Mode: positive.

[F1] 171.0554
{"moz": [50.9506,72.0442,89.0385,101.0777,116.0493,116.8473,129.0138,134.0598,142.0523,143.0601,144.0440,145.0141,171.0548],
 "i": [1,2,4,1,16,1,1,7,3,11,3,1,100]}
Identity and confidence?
C10H7N2O+; most likely C10H6N2O as [M+H]+. No structure assigned. Estimated probability 0.90. Retention time: 0.6 min.
Peaks: 89.0385: C7H5+ (loss of C3H2N2O) | 116.0493: C8H6N+ (loss of C2HNO) | 142.0523: C9H6N2+• | 143.0601: C9H7N2+ (loss of CO) | 144.0440: C9H6NO+ (loss of HCN) | 171.0548: C10H7N2O+ (precursor)

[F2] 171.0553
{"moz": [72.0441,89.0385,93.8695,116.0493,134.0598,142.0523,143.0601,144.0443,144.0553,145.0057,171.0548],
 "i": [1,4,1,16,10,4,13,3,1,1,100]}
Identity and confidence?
C10H7N2O+; most likely C10H6N2O as [M+H]+. No structure assigned. Estimated probability 0.91. Retention time: 0.7 min.
Peaks: 89.0385: C7H5+ (loss of C3H2N2O) | 116.0493: C8H6N+ (loss of C2HNO) | 142.0523: C9H6N2+• | 143.0601: C9H7N2+ (loss of CO) | 144.0443: C9H6NO+ (loss of HCN) | 171.0548: C10H7N2O+ (precursor)

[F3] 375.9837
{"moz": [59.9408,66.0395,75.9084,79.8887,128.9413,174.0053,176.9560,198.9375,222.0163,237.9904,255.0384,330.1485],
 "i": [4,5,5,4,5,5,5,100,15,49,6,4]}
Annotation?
Unassigned. Retention time: 0.7 min.

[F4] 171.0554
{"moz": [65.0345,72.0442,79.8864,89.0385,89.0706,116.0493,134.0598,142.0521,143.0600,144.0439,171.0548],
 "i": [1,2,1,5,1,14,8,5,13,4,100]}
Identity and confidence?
C10H7N2O+; most likely C10H6N2O as [M+H]+. No structure assigned. Estimated probability 0.91. Retention time: 0.8 min.
Peaks: 89.0385: C7H5+ (loss of C3H2N2O) | 116.0493: C8H6N+ (loss of C2HNO) | 142.0521: C9H6N2+• | 143.0600: C9H7N2+ (loss of CO) | 144.0439: C9H6NO+ (loss of HCN) | 171.0548: C10H7N2O+ (precursor)

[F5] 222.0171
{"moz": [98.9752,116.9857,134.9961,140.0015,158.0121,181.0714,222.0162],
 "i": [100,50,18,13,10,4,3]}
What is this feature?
No confident match or formula. Retention time: 0.8 min.

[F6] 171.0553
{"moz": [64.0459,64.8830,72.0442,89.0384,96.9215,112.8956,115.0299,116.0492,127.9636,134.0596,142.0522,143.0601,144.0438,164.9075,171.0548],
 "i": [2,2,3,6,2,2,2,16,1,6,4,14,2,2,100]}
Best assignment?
C10H7N2O+; most likely C10H6N2O as [M+H]+. No structure assigned. Estimated probability 0.90. Retention time: 0.9 min.
Peaks: 89.0384: C7H5+ (loss of C3H2N2O) | 116.0492: C8H6N+ (loss of C2HNO) | 142.0522: C9H6N2+• | 143.0601: C9H7N2+ (loss of CO) | 144.0438: C9H6NO+ (loss of HCN) | 171.0548: C10H7N2O+ (precursor)

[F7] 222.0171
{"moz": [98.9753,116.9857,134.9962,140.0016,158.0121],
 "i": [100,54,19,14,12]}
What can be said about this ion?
No confident match or formula. Retention time: 0.9 min.

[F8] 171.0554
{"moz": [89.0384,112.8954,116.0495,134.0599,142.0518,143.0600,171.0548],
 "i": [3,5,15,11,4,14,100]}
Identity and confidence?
C10H7N2O+; most likely C10H6N2O as [M+H]+. No structure assigned. Estimated probability 0.91. Retention time: 1.0 min.
Peaks: 89.0384: C7H5+ (loss of C3H2N2O) | 116.0495: C8H6N+ (loss of C2HNO) | 142.0518: C9H6N2+• | 143.0600: C9H7N2+ (loss of CO) | 171.0548: C10H7N2O+ (precursor)

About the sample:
Instrument: Thermo Fusion
Run type: standard
Method: positive ion mode
Material: metabolite standards
Dataset: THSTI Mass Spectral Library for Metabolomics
